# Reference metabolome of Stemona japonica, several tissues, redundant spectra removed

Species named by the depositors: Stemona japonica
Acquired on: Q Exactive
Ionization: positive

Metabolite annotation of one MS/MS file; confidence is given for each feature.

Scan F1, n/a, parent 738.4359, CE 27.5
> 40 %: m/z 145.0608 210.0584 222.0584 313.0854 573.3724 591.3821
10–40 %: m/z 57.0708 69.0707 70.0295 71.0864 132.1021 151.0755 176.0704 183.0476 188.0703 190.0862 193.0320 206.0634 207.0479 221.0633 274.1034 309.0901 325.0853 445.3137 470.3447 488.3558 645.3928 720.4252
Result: C39H57FN7O6+ fits the precursor and fragments; [M+H]+ of C39H56FN7O6. Structure not assigned.
Peak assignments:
- 720.4252 = C39H55FN7O5+
- 645.3928 = C37H50FN6O3+
- 190.0862 = C11H12NO2+
- 188.0703 = C11H10NO2+
- 176.0704 = C10H10NO2+
- 151.0755 = C9H11O2+
- 145.0608 = C5H9N2O3+
- 132.1021 = C6H14NO2+
- 71.0864 = C5H11+
- 70.0295 = C3H4NO+
- 69.0707 = C5H9+
- 57.0708 = C4H9+

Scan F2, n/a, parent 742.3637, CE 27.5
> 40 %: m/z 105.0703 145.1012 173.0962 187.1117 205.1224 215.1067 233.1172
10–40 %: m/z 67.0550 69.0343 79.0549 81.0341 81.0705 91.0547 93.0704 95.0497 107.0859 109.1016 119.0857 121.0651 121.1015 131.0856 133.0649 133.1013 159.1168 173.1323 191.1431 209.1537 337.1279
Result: Likely formula C36H52O15 ([M+NH4]+, ion C36H56NO15+).
Peak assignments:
- 337.1279 = C17H21O7+
- 233.1172 = C14H17O3+
- 215.1067 = C14H15O2+
- 209.1537 = C13H21O2+
- 205.1224 = C13H17O2+
- 191.1431 = C13H19O+
- 187.1117 = C13H15O+
- 173.1323 = C13H17+
- 173.0962 = C12H13O+
- 159.1168 = C12H15+
- 145.1012 = C11H13+
- 133.1013 = C10H13+
- 133.0649 = C9H9O+
- 131.0856 = C10H11+
- 121.1015 = C9H13+
- 121.0651 = C8H9O+
- 119.0857 = C9H11+
- 109.1016 = C8H13+
- 107.0859 = C8H11+
- 105.0703 = C8H9+
- 95.0497 = C6H7O+
- 93.0704 = C7H9+
- 91.0547 = C7H7+
- 81.0705 = C6H9+
- 81.0341 = C5H5O+
- 79.0549 = C6H7+
- 69.0343 = C4H5O+
- 67.0550 = C5H7+

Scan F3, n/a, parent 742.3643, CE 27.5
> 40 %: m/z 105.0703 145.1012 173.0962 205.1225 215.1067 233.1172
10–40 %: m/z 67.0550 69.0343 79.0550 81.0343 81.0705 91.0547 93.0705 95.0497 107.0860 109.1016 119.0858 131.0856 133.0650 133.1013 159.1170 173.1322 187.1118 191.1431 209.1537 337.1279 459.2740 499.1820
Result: Likely formula C36H52O15 ([M+NH4]+, ion C36H56NO15+).
Peak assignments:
- 499.1820 = C23H31O12+
- 459.2740 = C27H39O6+
- 337.1279 = C17H21O7+
- 233.1172 = C14H17O3+
- 215.1067 = C14H15O2+
- 209.1537 = C13H21O2+
- 205.1225 = C13H17O2+
- 191.1431 = C13H19O+
- 187.1118 = C13H15O+
- 173.1322 = C13H17+
- 173.0962 = C12H13O+
- 159.1170 = C12H15+
- 145.1012 = C11H13+
- 133.1013 = C10H13+
- 133.0650 = C9H9O+
- 131.0856 = C10H11+
- 119.0858 = C9H11+
- 109.1016 = C8H13+
- 107.0860 = C8H11+
- 105.0703 = C8H9+
- 95.0497 = C6H7O+
- 93.0705 = C7H9+
- 91.0547 = C7H7+
- 81.0705 = C6H9+
- 81.0343 = C5H5O+
- 79.0550 = C6H7+
- 69.0343 = C4H5O+
- 67.0550 = C5H7+

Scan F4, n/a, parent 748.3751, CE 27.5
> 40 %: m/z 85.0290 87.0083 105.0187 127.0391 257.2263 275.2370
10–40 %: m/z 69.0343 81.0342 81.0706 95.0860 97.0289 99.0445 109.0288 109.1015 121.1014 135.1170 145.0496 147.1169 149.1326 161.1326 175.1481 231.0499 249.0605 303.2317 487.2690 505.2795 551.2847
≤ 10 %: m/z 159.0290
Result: Likely formula C35H54O16 ([M+NH4]+, ion C35H58NO16+).
Peak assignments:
- 551.2847 = C29H43O10+
- 505.2795 = C28H41O8+
- 303.2317 = C20H31O2+
- 275.2370 = C19H31O+
- 257.2263 = C19H29+
- 249.0605 = C9H13O8+
- 231.0499 = C9H11O7+
- 175.1481 = C13H19+
- 161.1326 = C12H17+
- 159.0290 = C6H7O5+
- 149.1326 = C11H17+
- 147.1169 = C11H15+
- 145.0496 = C6H9O4+
- 135.1170 = C10H15+
- 127.0391 = C6H7O3+
- 121.1014 = C9H13+
- 109.1015 = C8H13+
- 109.0288 = C6H5O2+
- 105.0187 = C3H5O4+
- 99.0445 = C5H7O2+
- 97.0289 = C5H5O2+
- 95.0860 = C7H11+
- 87.0083 = C3H3O3+
- 85.0290 = C4H5O2+
- 81.0706 = C6H9+
- 81.0342 = C5H5O+
- 69.0343 = C4H5O+

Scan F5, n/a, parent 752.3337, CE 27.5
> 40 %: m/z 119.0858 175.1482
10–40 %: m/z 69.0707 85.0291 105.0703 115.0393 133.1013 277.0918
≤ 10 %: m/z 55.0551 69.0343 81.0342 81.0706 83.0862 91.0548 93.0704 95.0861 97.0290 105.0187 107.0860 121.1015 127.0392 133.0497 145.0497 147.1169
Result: Likely formula C33H50O18 ([M+NH4]+, ion C33H54NO18+).
Peak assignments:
- 277.0918 = C11H17O8+
- 175.1482 = C13H19+
- 147.1169 = C11H15+
- 145.0497 = C6H9O4+
- 133.1013 = C10H13+
- 133.0497 = C5H9O4+
- 127.0392 = C6H7O3+
- 121.1015 = C9H13+
- 119.0858 = C9H11+
- 115.0393 = C5H7O3+
- 107.0860 = C8H11+
- 105.0703 = C8H9+
- 97.0290 = C5H5O2+
- 95.0861 = C7H11+
- 91.0548 = C7H7+
- 85.0291 = C4H5O2+
- 81.0706 = C6H9+
- 69.0707 = C5H9+
- 55.0551 = C4H7+

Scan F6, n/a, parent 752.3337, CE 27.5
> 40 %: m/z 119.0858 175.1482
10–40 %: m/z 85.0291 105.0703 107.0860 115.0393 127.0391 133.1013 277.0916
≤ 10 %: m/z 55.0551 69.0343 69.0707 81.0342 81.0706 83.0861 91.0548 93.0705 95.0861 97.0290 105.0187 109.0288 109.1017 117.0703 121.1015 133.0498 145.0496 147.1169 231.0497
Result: Likely formula C33H50O18 ([M+NH4]+, ion C33H54NO18+).
Peak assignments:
- 277.0916 = C11H17O8+
- 175.1482 = C13H19+
- 147.1169 = C11H15+
- 145.0496 = C6H9O4+
- 133.1013 = C10H13+
- 133.0498 = C5H9O4+
- 127.0391 = C6H7O3+
- 121.1015 = C9H13+
- 119.0858 = C9H11+
- 115.0393 = C5H7O3+
- 107.0860 = C8H11+
- 105.0703 = C8H9+
- 105.0187 = C3H5O4+
- 97.0290 = C5H5O2+
- 95.0861 = C7H11+
- 93.0705 = C7H9+
- 91.0548 = C7H7+
- 85.0291 = C4H5O2+
- 81.0706 = C6H9+
- 69.0707 = C5H9+
- 69.0343 = C4H5O+
- 55.0551 = C4H7+

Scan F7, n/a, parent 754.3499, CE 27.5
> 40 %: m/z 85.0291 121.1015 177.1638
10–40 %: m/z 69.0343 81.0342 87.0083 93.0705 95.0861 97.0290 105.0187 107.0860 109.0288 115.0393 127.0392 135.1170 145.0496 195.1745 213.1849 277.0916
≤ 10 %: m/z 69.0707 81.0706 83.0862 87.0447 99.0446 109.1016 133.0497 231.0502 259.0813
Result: Likely formula C33H52O18 ([M+NH4]+, ion C33H56NO18+).
Peak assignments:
- 277.0916 = C11H17O8+
- 259.0813 = C11H15O7+
- 231.0502 = C9H11O7+
- 213.1849 = C13H25O2+
- 195.1745 = C13H23O+
- 177.1638 = C13H21+
- 145.0496 = C6H9O4+
- 135.1170 = C10H15+
- 133.0497 = C5H9O4+
- 127.0392 = C6H7O3+
- 121.1015 = C9H13+
- 115.0393 = C5H7O3+
- 109.1016 = C8H13+
- 109.0288 = C6H5O2+
- 107.0860 = C8H11+
- 105.0187 = C3H5O4+
- 99.0446 = C5H7O2+
- 97.0290 = C5H5O2+
- 95.0861 = C7H11+
- 93.0705 = C7H9+
- 87.0447 = C4H7O2+
- 87.0083 = C3H3O3+
- 85.0291 = C4H5O2+
- 83.0862 = C6H11+
- 81.0706 = C6H9+
- 81.0342 = C5H5O+
- 69.0707 = C5H9+
- 69.0343 = C4H5O+

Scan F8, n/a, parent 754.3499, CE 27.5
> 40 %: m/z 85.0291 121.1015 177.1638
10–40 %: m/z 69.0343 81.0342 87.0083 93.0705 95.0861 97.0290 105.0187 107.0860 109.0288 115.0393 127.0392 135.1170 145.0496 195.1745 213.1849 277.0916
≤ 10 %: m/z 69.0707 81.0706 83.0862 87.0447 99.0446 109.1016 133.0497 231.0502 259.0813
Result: Likely formula C33H52O18 ([M+NH4]+, ion C33H56NO18+).
Peak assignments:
- 277.0916 = C11H17O8+
- 259.0813 = C11H15O7+
- 231.0502 = C9H11O7+
- 213.1849 = C13H25O2+
- 195.1745 = C13H23O+
- 177.1638 = C13H21+
- 145.0496 = C6H9O4+
- 135.1170 = C10H15+
- 133.0497 = C5H9O4+
- 127.0392 = C6H7O3+
- 121.1015 = C9H13+
- 115.0393 = C5H7O3+
- 109.1016 = C8H13+
- 109.0288 = C6H5O2+
- 107.0860 = C8H11+
- 105.0187 = C3H5O4+
- 99.0446 = C5H7O2+
- 97.0290 = C5H5O2+
- 95.0861 = C7H11+
- 93.0705 = C7H9+
- 87.0447 = C4H7O2+
- 87.0083 = C3H3O3+
- 85.0291 = C4H5O2+
- 83.0862 = C6H11+
- 81.0706 = C6H9+
- 81.0342 = C5H5O+
- 69.0707 = C5H9+
- 69.0343 = C4H5O+

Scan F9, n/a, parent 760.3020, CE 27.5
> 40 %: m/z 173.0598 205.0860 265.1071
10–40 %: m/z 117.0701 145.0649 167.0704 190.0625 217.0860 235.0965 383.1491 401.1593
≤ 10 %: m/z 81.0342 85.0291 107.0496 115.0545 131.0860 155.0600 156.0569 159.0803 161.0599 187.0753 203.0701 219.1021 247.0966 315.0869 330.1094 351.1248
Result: Putatively Eleutheroside E (C34H46O18, [M+NH4]+): COc1cc(C2OCC3C(c4cc(OC)c(OC5OC(CO)C(O)C(O)C5O)c(OC)c4)OCC23)cc(OC)c1OC1OC(CO)C(O)C(O)C1O No standard was run, so an isomer is possible. Belongs to Lignans, neolignans and related compounds / Lignan glycosides.
Peak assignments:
- 401.1593 = C22H25O7+
- 383.1491 = C22H23O6+
- 315.0869 = C17H15O6+
- 265.1071 = C14H17O5+
- 247.0966 = C14H15O4+
- 235.0965 = C13H15O4+
- 219.1021 = C13H15O3+
- 217.0860 = C13H13O3+
- 205.0860 = C12H13O3+
- 203.0701 = C12H11O3+
- 190.0625 = C11H10O3+•
- 187.0753 = C12H11O2+
- 173.0598 = C11H9O2+
- 167.0704 = C9H11O3+
- 161.0599 = C10H9O2+
- 159.0803 = C11H11O+
- 145.0649 = C10H9O+
- 131.0860 = C10H11+
- 117.0701 = C9H9+
- 115.0545 = C9H7+
- 107.0496 = C7H7O+
- 85.0291 = C4H5O2+
- 81.0342 = C5H5O+

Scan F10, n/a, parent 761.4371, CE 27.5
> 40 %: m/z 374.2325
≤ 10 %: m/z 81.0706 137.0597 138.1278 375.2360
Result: Unassigned.

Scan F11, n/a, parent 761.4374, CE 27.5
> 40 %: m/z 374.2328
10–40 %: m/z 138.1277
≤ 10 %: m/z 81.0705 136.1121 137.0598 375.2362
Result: Unknown.

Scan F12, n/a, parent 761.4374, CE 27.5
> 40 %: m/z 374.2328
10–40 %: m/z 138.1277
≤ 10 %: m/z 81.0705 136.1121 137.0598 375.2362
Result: No annotation.
